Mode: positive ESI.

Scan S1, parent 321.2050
321.2039, 39% precursor;
303.1944, 13% C19H27O3+ loss of H2O;
275.1997, 11% C18H27O2+ loss of CH2O2;
168.1102, 11%;
167.1069, 100% C10H15O2+ loss of C9H14O2;
149.0961, 16% C10H13O+ loss of C9H16O3;
133.1012, 13% C10H13+ loss of C9H16O4;
121.1012, 18% C9H13+;
121.0647, 14% C8H9O+;
109.1012, 11% C8H13+;
107.0856, 74% C8H11+;
95.0855, 13% C7H11+;
93.0701, 21% C7H9+;
81.0702, 13% C6H9+
What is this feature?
Ion formula C19H29O4+; adduct and structure open. Retention time: 4.3 min.
Ranked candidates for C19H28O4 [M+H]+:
  0.15 CC1(C(=O)O)CCCC2(C)C3CCC4(O)CC3(CCC12)CC4=O
  0.85 something else

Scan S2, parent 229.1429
229.1424, 43% precursor;
201.0912, 18%;
175.0336, 14%;
173.1177, 27% C9H17O3+ loss of C3H4O;
166.0285, 12%;
131.0491, 14% C9H7O+ loss of C3H14O3;
119.0855, 12% C9H11+ loss of C3H10O4;
109.1013, 100% C8H13+ loss of C4H8O4;
97.9913, 10%;
95.0856, 16% C7H11+ loss of C5H10O4;
81.0703, 14% C6H9+ loss of C6H12O4;
67.0546, 54% C5H7+ loss of C7H14O4;
57.0340, 12% C3H5O+ loss of C9H16O3;
56.9653, 14%
Identity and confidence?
Ion C12H21O4+, likely [M+H]+ of C12H20O4; structure open. Retention time: 4.4 min.

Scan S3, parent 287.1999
287.2003, 100% precursor;
269.1898, 16% C19H25O+ loss of H2O;
241.1957, 10% C18H25+ loss of CH2O2;
213.1278, 16% C15H17O+ loss of C4H10O;
201.1641, 10% C15H21+ loss of C4H6O2;
135.1169, 9% C10H15+ loss of C9H12O2;
133.1012, 11% C10H13+ loss of C9H14O2;
121.1012, 12% C9H13+ loss of C10H14O2;
109.1013, 18% C8H13+ loss of C11H14O2;
107.0858, 11% C8H11+ loss of C11H16O2;
95.0856, 21% C7H11+ loss of C12H16O2;
93.0701, 12% C7H9+ loss of C12H18O2;
85.0650, 17% C5H9O+;
81.0701, 20% C6H9+
Annotation?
Ion formula C19H27O2+; adduct and structure open. Retention time: 4.0 min.

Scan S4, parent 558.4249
447.3477, 2%;
233.1751, 6% C12H25O4+;
176.1372, 2%;
175.1330, 14% C9H19O3+;
121.0649, 5% C8H9O+;
118.0946, 3%;
117.0911, 39% C6H13O2+;
115.0755, 5% C6H11O2+;
99.0804, 3%;
93.0700, 2%;
60.0530, 3%;
59.0497, 100% C3H7O+;
57.0341, 8% C3H5O+
Best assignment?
Best structure, with high confidence: PPG (9), CC(O)COC(C)COC(C)COC(C)COC(C)COC(C)COC(C)COC(C)COC(C)CO (C27H56O10, [M+NH4]+). Retention time: 4.3 min.
Ranked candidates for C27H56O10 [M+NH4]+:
  0.96 PPG (9), CC(O)COC(C)COC(C)COC(C)COC(C)COC(C)COC(C)COC(C)COC(C)CO
  0.04 something else

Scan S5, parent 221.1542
221.1542, 56% precursor;
203.1796, 28%;
161.1325, 50% C12H17+ loss of C2H4O2;
121.1013, 29% C9H13+ loss of C5H8O2;
119.0857, 61% C9H11+ loss of C5H10O2;
107.0856, 73% C8H11+ loss of C6H10O2;
105.0700, 43% C8H9+ loss of C6H12O2;
95.0857, 41% C7H11+ loss of C7H10O2;
95.0492, 26% C6H7O+ loss of C8H14O;
93.0700, 100% C7H9+ loss of C7H12O2;
91.0543, 30% C7H7+ loss of C7H14O2;
90.9768, 24%;
81.0702, 48% C6H9+ loss of C8H12O2;
79.0544, 36% C6H7+ loss of C8H14O2
Best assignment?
Ion formula C14H21O2+; adduct and structure open. Retention time: 4.4 min.

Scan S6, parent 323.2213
307.1903, 54% C18H27O4+ loss of CH4;
289.1799, 100% C18H25O3+ loss of CH6O;
233.1537, 40% C15H21O2+ loss of C4H10O2;
159.0806, 44% C11H11O+ loss of C8H20O3;
149.0963, 33% C10H13O+ loss of C9H18O3;
125.0962, 37% C8H13O+ loss of C11H18O3;
123.0804, 37% C8H11O+;
121.1011, 35% C9H13+;
121.0649, 39% C8H9O+;
97.0649, 40% C6H9O+;
95.0857, 36% C7H11+;
93.0700, 37% C7H9+;
81.0701, 52% C6H9+;
67.0546, 34% C5H7+
Best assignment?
Ion formula C19H31O4+; adduct and structure open. Retention time: 4.2 min.

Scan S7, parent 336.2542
320.2300, 25%;
319.2267, 100% C20H31O3+ loss of NH3;
302.2192, 13%;
301.2157, 55% C20H29O2+ loss of H2O + NH3;
274.2246, 19%;
273.2211, 83% C19H29O+ loss of CH5NO2;
256.2141, 9%;
255.2108, 40% C19H27+ loss of CH7NO3;
193.1224, 18% C12H17O2+ loss of C8H17NO;
151.1118, 10% C10H15O+ loss of C10H19NO2;
147.1169, 12% C11H15+ loss of C9H19NO3;
133.1013, 9% C10H13+;
123.1169, 20% C9H15+;
109.1013, 22% C8H13+
What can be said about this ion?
Ion C20H34NO3+, likely [M+NH4]+ of C20H30O3; structure open. Retention time: 4.4 min.
Ranked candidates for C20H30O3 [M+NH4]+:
  0.27 Isosteviol, CC12CCC3C(CCC4C(C)(C(=O)O)CCCC34C)(CC1=O)C2
  0.05 CC(C)C1=CC2(O)CCC3C(C)(C)CCCC34C(=O)OC24CC1
  0.68 something else

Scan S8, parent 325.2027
307.1900, 64% C18H27O4+ loss of H2O;
289.1802, 100% C18H25O3+ loss of 2 H2O;
260.2093, 74%;
174.1363, 58%;
151.0755, 58% C9H11O2+ loss of C9H18O3;
137.0962, 46% C9H13O+ loss of C9H16O4;
123.0804, 49% C8H11O+;
105.0700, 63% C8H9+;
99.0805, 45% C6H11O+;
97.0649, 56% C6H9O+;
95.0856, 50% C7H11+;
93.0700, 46% C7H9+;
81.0702, 52% C6H9+;
71.0859, 46% C5H11+
Best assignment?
Ion formula C18H29O5+; adduct and structure open. Retention time: 4.4 min.

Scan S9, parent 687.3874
357.2028, 12% C20H30NaO4+;
356.1919, 29%;
355.2455, 31% C18H36NaO5+;
355.1884, 100% C20H28NaO4+;
353.2296, 3%;
351.2151, 5%;
339.1932, 6% C20H28NaO3+;
338.1823, 13%;
337.1769, 51% C20H26NaO3+;
191.0704, 5% C11H11O3+;
167.0701, 5% C9H11O3+;
165.0549, 17% C9H9O3+;
137.0596, 9% C8H9O2+;
121.0649, 15% C8H9O+
Which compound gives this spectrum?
Ion formula C40H56NaO8+; adduct and structure open. Retention time: 4.0 min.

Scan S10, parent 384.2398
353.1004, 5%;
349.2012, 13% C20H29O5+ loss of H2O + NH3;
331.1905, 19% C20H27O4+ loss of 2 H2O + NH3;
321.2062, 15% C19H29O4+ loss of CH5NO2;
315.0834, 5%;
303.1952, 20% C19H27O3+ loss of CH7NO3;
285.1848, 12% C19H25O2+ loss of CH9NO4;
275.2000, 7% C18H27O2+ loss of C2H7NO4;
257.1902, 5%;
168.1102, 10%;
167.1069, 100% C10H15O2+;
149.0963, 10% C10H13O+;
121.1013, 6% C9H13+;
107.0856, 34% C8H11+
Which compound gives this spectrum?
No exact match. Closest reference: 9-hydroxy-7-(2-hydroxypropan-2-yl)-1,4a-dimethyl-2,3,4,9,10,10a-hexahydrophenanthrene-1-carboxylic acid, CC(C)(O)c1ccc2c(c1)C(O)CC1C(C)(C(=O)O)CCCC21C ([M+NH4]+ 350.2326), shifted by +34.0055 (+H2O2). Formula C20H30O6, [M+NH4]+. The link is tentative. Retention time: 4.3 min.

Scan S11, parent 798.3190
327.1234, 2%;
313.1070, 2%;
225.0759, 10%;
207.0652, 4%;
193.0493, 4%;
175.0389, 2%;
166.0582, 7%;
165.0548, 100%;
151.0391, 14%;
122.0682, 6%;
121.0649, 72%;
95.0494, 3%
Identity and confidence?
Unassigned. Retention time: 4.1 min.

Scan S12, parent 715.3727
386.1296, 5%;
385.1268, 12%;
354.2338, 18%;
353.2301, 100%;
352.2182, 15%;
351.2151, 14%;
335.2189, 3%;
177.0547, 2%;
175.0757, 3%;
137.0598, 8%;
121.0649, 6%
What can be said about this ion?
Unknown. Retention time: 4.2 min.

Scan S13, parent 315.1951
315.1952, 22% precursor;
297.1835, 3%;
270.1932, 3%;
269.1899, 12% C19H25O+ loss of CH2O2;
187.1119, 7% C13H15O+ loss of C7H12O2;
164.1155, 3%;
163.1119, 22% C11H15O+ loss of C9H12O2;
161.0963, 4% C11H13O+ loss of C9H14O2;
149.0963, 3%;
148.0839, 11%;
147.0806, 100% C10H11O+ loss of C10H16O2;
133.1013, 5% C10H13+ loss of C10H14O3;
109.1013, 6% C8H13+;
95.0856, 4%
What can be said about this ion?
Ion formula C20H27O3+; adduct and structure open. Retention time: 4.3 min.

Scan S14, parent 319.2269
319.2269, 100% precursor;
301.2159, 68% C20H29O2+ loss of H2O;
273.2209, 71% C19H29O+ loss of CH2O2;
273.1848, 65% C18H25O2+ loss of C2H6O;
255.2106, 42% C19H27+ loss of CH2O2 + H2O;
147.1169, 40% C11H15+ loss of C9H16O3;
133.1012, 37% C10H13+ loss of C10H18O3;
121.1013, 37% C9H13+ loss of C11H18O3;
121.0649, 67% C8H9O+ loss of C12H22O2;
109.1014, 57% C8H13+;
107.0854, 43% C8H11+;
95.0856, 68% C7H11+;
93.0700, 46% C7H9+;
81.0702, 50% C6H9+
Which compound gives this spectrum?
Ion formula C20H31O3+; adduct and structure open. Retention time: 4.3 min.
Ranked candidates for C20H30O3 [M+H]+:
  0.27 Steviol, C=C1CC23CCC4C(C)(C(=O)O)CCCC4(C)C2CCC1(O)C3
  0.13 7alpha-Hydroxykaur-16-en-19-oic acid, C=C1CC23CC1CCC2C1(C)CCCC(C)(C(=O)O)C1CC3O
  0.09 Pterokaurene L3, C=C1CC23CCC4C(C)(C(=O)O)CCCC4(C)C2(O)CCC1C3
  0.04 7beta-Hydroxy-15-beyeren-19-oic acid, CC12C=CC3(C1)C(O)CC1C(C)(C(=O)O)CCCC1(C)C3CC2
  0.03 (Ent-7alpha)-7-Hydroxy-8(14),15-pimaradien-19-oic acid, C=CC1(C)C=C2C(O)CC3C(C)(C(=O)O)CCCC3(C)C2CC1
  0.44 something else

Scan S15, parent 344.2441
291.1951, 53% C18H27O3+ loss of 2 H2O + NH3;
169.0862, 62% C9H13O3+ loss of C9H21NO2;
155.1068, 36% C9H15O2+ loss of C9H19NO3;
151.0756, 53% C9H11O2+ loss of C9H23NO3;
123.0806, 36% C8H11O+;
121.0649, 100% C8H9O+;
109.1013, 48% C8H13+;
107.0857, 32% C8H11+;
105.0699, 40% C8H9+;
95.0856, 48% C7H11+;
93.0701, 34% C7H9+;
81.0701, 44% C6H9+;
67.0547, 32% C5H7+;
57.0340, 28% C3H5O+
Identity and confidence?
Ion C18H34NO5+, likely [M+NH4]+ of C18H30O5; structure open. Retention time: 4.1 min.

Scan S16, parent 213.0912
213.0911, 100% precursor;
195.0804, 4% C14H11O+ loss of H2O;
177.0701, 2%;
167.0857, 8% C13H11+ loss of CH2O2;
136.0475, 9%;
135.0441, 95% C8H7O2+ loss of C6H6;
121.0285, 6% C7H5O2+ loss of C7H8;
109.0285, 3%;
108.0525, 3%;
107.0492, 35% C7H7O+ loss of C7H6O;
103.0543, 6% C8H7+ loss of C6H6O2;
91.0543, 9% C7H7+ loss of C7H6O2
What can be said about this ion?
Ion formula C14H13O2+; adduct and structure open. Retention time: 4.0 min.

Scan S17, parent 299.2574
167.1432, 100%;
149.1327, 48% C11H17+ loss of C7H18O3;
141.1275, 100% C9H17O+ loss of C9H18O2;
127.1118, 49% C8H15O+ loss of C10H20O2;
121.1012, 36% C9H13+ loss of C9H22O3;
109.1013, 59% C8H13+ loss of C10H22O3;
107.0856, 41% C8H11+ loss of C10H24O3;
99.0805, 39% C6H11O+;
95.0856, 79% C7H11+;
93.0700, 40% C7H9+;
83.0494, 36% C5H7O+;
81.0701, 54% C6H9+;
71.0859, 41% C5H11+;
67.0547, 45% C5H7+
Best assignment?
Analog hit: FA 18:2;O | [M+H]+ | delta +2.0157 | +H2. So [M+H]+ of C18H34O3. Treat the relationship as a lead only. Retention time: 4.3 min.

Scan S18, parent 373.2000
373.1992, 100% precursor;
355.1887, 25% C20H28NaO4+ loss of H2O;
332.1937, 24%;
331.1902, 80%;
204.1104, 11%;
203.1068, 54% C13H15O2+ loss of C7H15NaO3;
193.0863, 9% C11H13O3+ loss of C9H17NaO2;
167.0708, 7% C9H11O3+;
155.1068, 12% C9H15O2+;
151.0755, 9% C9H11O2+;
137.0598, 7% C8H9O2+;
107.0856, 8% C8H11+;
95.0857, 8% C7H11+;
93.0701, 9% C7H9+
Best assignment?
Ion formula C20H30NaO5+; adduct and structure open. Retention time: 4.0 min.

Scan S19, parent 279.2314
279.2314, 48% precursor;
149.0235, 51%;
137.1326, 16% C10H17+ loss of C8H14O2;
123.1168, 34% C9H15+ loss of C9H16O2;
121.1014, 17% C9H13+ loss of C9H18O2;
109.1013, 45% C8H13+ loss of C10H18O2;
107.0858, 16% C8H11+ loss of C10H20O2;
95.0856, 96% C7H11+ loss of C11H20O2;
93.0699, 19% C7H9+ loss of C11H22O2;
83.0858, 11% C6H11+ loss of C12H20O2;
81.0701, 100% C6H9+ loss of C12H22O2;
69.0702, 13% C5H9+;
67.0547, 66% C5H7+;
57.0704, 17% C4H9+
Identity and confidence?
Ion formula C18H31O2+; adduct and structure open. Retention time: 4.4 min.

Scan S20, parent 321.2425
303.2314, 64% C20H31O2+ loss of H2O;
257.1901, 52% C18H25O+ loss of C2H8O2;
173.1327, 52% C13H17+ loss of C7H16O3;
145.1012, 56% C11H13+ loss of C9H20O3;
133.1013, 62% C10H13+ loss of C10H20O3;
131.0855, 50% C10H11+ loss of C10H22O3;
121.1013, 54% C9H13+;
121.0649, 55% C8H9O+;
119.0855, 50% C9H11+;
107.0855, 62% C8H11+;
95.0857, 56% C7H11+;
93.0700, 100% C7H9+;
81.0701, 98% C6H9+;
69.0703, 54% C5H9+
Identity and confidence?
Ion C20H33O3+, likely [M+H]+ of C20H32O3; structure open. Retention time: 4.2 min.

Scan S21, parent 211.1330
211.1330, 32% precursor;
193.1224, 65% C12H17O2+ loss of H2O;
175.1119, 28% C12H15O+ loss of 2 H2O;
157.1013, 24% C12H13+ loss of 3 H2O;
147.1169, 21% C11H15+ loss of CH2O2 + H2O;
119.0856, 20% C9H11+ loss of C3H8O3;
111.0805, 19% C7H11O+ loss of C5H8O2;
105.0700, 17% C8H9+ loss of C4H10O3;
95.0492, 38% C6H7O+ loss of C6H12O2;
91.0543, 22% C7H7+ loss of C5H12O3;
83.0857, 44% C6H11+ loss of C6H8O3;
83.0493, 31% C5H7O+ loss of C7H12O2;
81.0701, 22% C6H9+ loss of C6H10O3;
81.0337, 100% C5H5O+ loss of C7H14O2
Identity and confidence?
Ion formula C12H19O3+; adduct and structure open. Retention time: 4.1 min.

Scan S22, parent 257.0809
257.0809, 100% precursor;
215.0705, 2% C13H11O3+ loss of C2H2O;
191.0704, 1% C11H11O3+ loss of C4H2O;
179.0338, 1% C9H7O4+ from *C1CC(=O)c2c(O)cc(O)cc2O1;
173.0598, 2% C11H9O2+ loss of C4H4O2;
171.0289, 1%;
154.0217, 4%;
153.0184, 46% C7H5O4+ loss of C8H8;
151.0391, 2% C8H7O3+ loss of C7H6O;
132.0526, 3%;
131.0492, 32% C9H7O+ loss of C6H6O3;
107.0492, 1% C7H7O+ loss of C8H6O3;
103.0543, 3% C8H7+ loss of C7H6O4
Which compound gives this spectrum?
Neutral formula C15H12O4 ([M+H]+); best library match Pinocembrin, SMILES O=C1CC(c2ccccc2)Oc2cc(O)cc(O)c21. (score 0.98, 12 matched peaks). Retention time: 4.4 min.

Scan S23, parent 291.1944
291.1939, 100% precursor;
273.1850, 34% C18H25O2+ loss of H2O;
147.1169, 19% C11H15+ loss of C7H12O3;
139.0756, 16%;
123.0804, 15% C8H11O+ loss of C10H16O2;
121.1015, 14% C9H13+ loss of C9H14O3;
121.0652, 19% C8H9O+ loss of C10H18O2;
107.0857, 15% C8H11+ loss of C10H16O3;
105.0701, 14% C8H9+ loss of C10H18O3;
97.0650, 14% C6H9O+ loss of C12H18O2;
95.0856, 18% C7H11+ loss of C11H16O3;
93.0701, 16% C7H9+ loss of C11H18O3;
81.0701, 20% C6H9+;
67.0547, 17% C5H7+
What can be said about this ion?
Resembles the [M+H-2H2O]+ spectrum of FA 18:2;O3 (m/z 293.2111); the precursor differs by -H2. That gives C18H27O3+. Treat the relationship as a lead only. Retention time: 4.0 min.

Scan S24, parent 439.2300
439.2291, 100% precursor;
351.1828, 5%;
267.1196, 8% C12H20NaO5+ loss of C9H16O3;
251.1246, 8% C12H20NaO4+ loss of C9H16O4;
245.1371, 2%;
211.0942, 10% C9H16NaO4+;
195.0995, 8% C9H16NaO3+;
173.1175, 2% C9H17O3+;
125.0960, 3% C8H13O+;
121.0651, 10% C8H9O+;
119.0855, 2% C9H11+;
109.1012, 7% C8H13+;
95.0854, 5% C7H11+;
81.0699, 2% C6H9+
Annotation?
Ion C21H36NaO8+, likely [M+Na]+ of C21H36O8; structure open. Retention time: 4.2 min.

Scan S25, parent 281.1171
281.1165, 95% precursor;
254.1242, 20%;
253.1223, 100% C17H17O2+ loss of CO;
239.1068, 83% C16H15O2+ loss of C2H2O;
238.0990, 36% C16H14O2+•;
235.1117, 39% C17H15O+ loss of CH2O2;
121.1012, 18%;
109.1015, 27%;
107.0858, 21% C8H11+ loss of C10H6O3;
95.0857, 43% C7H11+ loss of C11H6O3;
93.0699, 26% C7H9+ loss of C11H8O3;
91.0544, 32% C7H7+ loss of C11H10O3;
81.0702, 35% C6H9+;
67.0547, 30% C5H7+
Identity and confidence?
Ion formula C18H17O3+; adduct and structure open. Retention time: 4.3 min.

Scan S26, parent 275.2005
275.2002, 100% precursor;
257.1900, 11% C18H25O+ loss of H2O;
185.1326, 11% C14H17+ loss of C4H10O2;
161.1326, 12% C12H17+ loss of C6H10O2;
159.1170, 20% C12H15+ loss of C6H12O2;
147.1169, 27% C11H15+ loss of C7H12O2;
145.1013, 13% C11H13+ loss of C7H14O2;
133.1012, 22% C10H13+ loss of C8H14O2;
131.0856, 9% C10H11+ loss of C8H16O2;
119.0857, 30% C9H11+ loss of C9H16O2;
105.0700, 24% C8H9+ loss of C10H18O2;
95.0856, 12% C7H11+ loss of C11H16O2;
91.0543, 15% C7H7+ loss of C11H20O2;
81.0701, 10% C6H9+ loss of C12H18O2
Identity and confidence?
Ion formula C18H27O2+; adduct and structure open. Likely class: Fatty Acyls. Retention time: 4.4 min.

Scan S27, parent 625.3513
332.6535, 3%;
314.1831, 21%;
313.2157, 4%;
313.1793, 100% C20H25O3+;
308.8539, 3%;
267.1742, 3%;
211.1119, 3%;
207.0658, 3%;
185.0963, 66% C13H13O+;
181.0495, 4%;
167.0707, 4%;
137.0602, 4%;
131.0499, 5% C9H7O+;
121.0654, 20% C8H9O+
Best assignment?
Ion formula C40H49O6+; adduct and structure open. Retention time: 4.0 min.

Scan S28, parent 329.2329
293.2109, 100% C18H29O3+ loss of 2 H2O;
277.2161, 35%;
173.1176, 44% C9H17O3+ loss of C9H16O2;
157.1225, 92% C9H17O2+ loss of C9H16O3;
151.1119, 29% C10H15O+ loss of C8H18O4;
139.1119, 67% C9H15O+ loss of C9H18O4;
109.1013, 56% C8H13+;
99.0806, 40% C6H11O+;
97.1013, 28% C7H13+;
95.0857, 28% C7H11+;
93.0700, 33% C7H9+;
81.0701, 30% C6H9+;
71.0859, 47% C5H11+;
67.0547, 36% C5H7+
Best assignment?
Ion C18H33O5+, likely [M+H]+ of C18H32O5; structure open. Retention time: 4.1 min.

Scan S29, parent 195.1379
195.1377, 34% precursor;
159.1171, 26% C12H15+ loss of 2 H2O;
149.1325, 35% C11H17+ loss of CH2O2;
135.1168, 34% C10H15+ loss of C2H4O2;
133.1011, 26% C10H13+ loss of C2H6O2;
113.9638, 31%;
107.0855, 36% C8H11+ loss of C4H8O2;
95.0856, 38% C7H11+ loss of C5H8O2;
93.0700, 67% C7H9+ loss of C5H10O2;
91.0543, 23% C7H7+ loss of C5H12O2;
81.0701, 100% C6H9+ loss of C6H10O2;
81.0338, 29% C5H5O+ loss of C7H14O;
79.0545, 34% C6H7+ loss of C6H12O2;
67.0546, 64% C5H7+ loss of C7H12O2
Which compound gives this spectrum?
Ion formula C12H19O2+; adduct and structure open. Retention time: 4.1 min.

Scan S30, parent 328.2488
275.2002, 69% C18H27O2+ loss of 2 H2O + NH3;
185.1326, 36%;
159.1170, 37% C12H15+ loss of C6H19NO4;
133.1012, 39% C10H13+ loss of C8H21NO4;
121.1012, 39% C9H13+;
119.0856, 59% C9H11+;
107.0856, 63% C8H11+;
105.0700, 44% C8H9+;
95.0856, 50% C7H11+;
93.0700, 100% C7H9+;
91.0543, 35% C7H7+;
81.0701, 50% C6H9+;
79.0545, 40% C6H7+;
67.0546, 35% C5H7+
Which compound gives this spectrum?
Ion C18H34NO4+, likely [M+NH4]+ of C18H30O4; structure open. Retention time: 4.4 min.

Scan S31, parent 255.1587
255.1584, 10% precursor;
196.1414, 14%;
195.1381, 100% C12H19O2+ loss of C2H4O2;
193.1588, 4%;
191.1429, 3%;
167.1431, 7% C11H19O+ loss of C3H4O3;
151.1483, 11% C11H19+ loss of C3H4O4;
149.1327, 10% C11H17+ loss of C3H6O4;
139.0754, 12% C8H11O2+ loss of C6H12O2;
137.0961, 6% C9H13O+ loss of C5H10O3;
125.0962, 4%;
109.1013, 16% C8H13+ loss of C6H10O4;
95.0856, 6% C7H11+ loss of C7H12O4;
57.0711, 6%
What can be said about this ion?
Ion C14H23O4+, likely [M+H]+ of C14H22O4; structure open. Retention time: 4.2 min.

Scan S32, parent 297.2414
279.2310, 42% C18H31O2+ loss of H2O;
269.1534, 42%;
253.1588, 19%;
232.9281, 26%;
199.1120, 49%;
173.1327, 18%;
123.1168, 32% C9H15+ loss of C9H18O3;
121.1012, 20% C9H13+ loss of C9H20O3;
109.1014, 45% C8H13+ loss of C10H20O3;
107.0857, 21% C8H11+ loss of C10H22O3;
95.0856, 100% C7H11+;
93.0700, 18% C7H9+;
81.0701, 98% C6H9+;
67.0547, 61% C5H7+
Identity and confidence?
Ion formula C18H33O3+; adduct and structure open. Retention time: 4.4 min.

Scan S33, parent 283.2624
283.2635, 36% precursor;
141.1274, 32% C9H17O+ loss of C9H18O;
135.1169, 55% C10H15+ loss of C8H20O2;
123.1170, 32% C9H15+ loss of C9H20O2;
121.1012, 43% C9H13+ loss of C9H22O2;
109.1014, 68% C8H13+ loss of C10H22O2;
107.0858, 33% C8H11+ loss of C10H24O2;
95.0857, 100% C7H11+ loss of C11H24O2;
93.0700, 41% C7H9+ loss of C11H26O2;
83.0857, 31% C6H11+;
81.0702, 95% C6H9+;
71.0860, 32% C5H11+;
69.0703, 76% C5H9+;
67.0547, 56% C5H7+
Annotation?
Ion C18H35O2+, likely [M+H]+ of C18H34O2; structure open. Retention time: 4.1 min.

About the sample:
MS platform: Q Exactive
Study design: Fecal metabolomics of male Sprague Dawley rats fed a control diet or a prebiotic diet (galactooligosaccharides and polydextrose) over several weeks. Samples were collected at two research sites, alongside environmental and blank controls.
Run type: medium control
Material: bedding
Data set: ONR RatStudy
